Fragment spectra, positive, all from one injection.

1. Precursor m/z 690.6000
top (over 50%):
673.5797 [C43H77O5+], 655.5695 [C43H75O4+], 341.3047 [C21H41O3+]
high (15 to 50%):
389.3102, 315.2683 [C22H35O+]
mid (4 to 15%):
672.6031, 575.5078, 297.2661, 203.1796 [C15H23+]
low (up to 4%):
655.6207
Call: The ion is C43H80NO5+. Class: Glycerolipids. Retention time: 8.5 min.

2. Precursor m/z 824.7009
top (over 50%):
824.6952 [C49H94NO8+ (precursor)]
high (15 to 50%):
644.6330 [C43H82NO2+]
mid (4 to 15%):
662.6465 [C43H84NO3+], 264.2687 [C18H34N+]
low (up to 4%):
806.6813 [C49H92NO7+], 765.5782, 683.6000, 662.6739, 646.6600, 632.6341 [C42H82NO2+]
Call: Likely formula C49H93NO8 ([M+H]+, ion C49H94NO8+). Retention time: 8.5 min.

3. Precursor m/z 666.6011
top (over 50%):
666.6072 [C41H80NO5+ (precursor)], 631.5686 [C41H75O4+]
high (15 to 50%):
648.6349, 369.3367 [C23H45O3+], 365.3076 [C26H39N+•], 341.3048 [C21H41O3+]
mid (4 to 15%):
649.5678, 367.3169, 354.4131, 337.2761 [C24H35N+•]
Call: The ion is C41H80NO5+. Class: Glycerolipids. Retention time: 8.6 min.

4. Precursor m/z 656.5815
top (over 50%):
656.5815 [C39H78NO6+ (precursor)], 383.3152 [C23H43O4+]
high (15 to 50%):
551.5054
mid (4 to 15%):
439.3758 [C27H51O4+], 411.3472 [C25H47O4+], 369.3053
low (up to 4%):
591.3660, 523.4733 [C33H63O4+], 467.4145, 355.2847 [C21H39O4+]
Call: The ion is C39H78NO6+. Class: Glycerolipids. Retention time: 8.8 min.

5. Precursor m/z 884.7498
top (over 50%):
873.7107, 872.7053, 866.7451, 184.0717 [C5H15NO4P+]
high (15 to 50%):
874.7272, 873.7463, 866.7953, 779.7144, 704.7119, 686.6810 [C46H88NO2+]
Call: Lipid: PC O-44:2 (C52H102NO7P, [M+H]+). Retention time: 9.1 min.

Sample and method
Organism or sample type: Mus musculus
This injection: material: dorsal root ganglia; strain: C57BL/6; treatment: high-fat diet plus streptozotocin, diet reversed to control; time: 24 weeks of age
Data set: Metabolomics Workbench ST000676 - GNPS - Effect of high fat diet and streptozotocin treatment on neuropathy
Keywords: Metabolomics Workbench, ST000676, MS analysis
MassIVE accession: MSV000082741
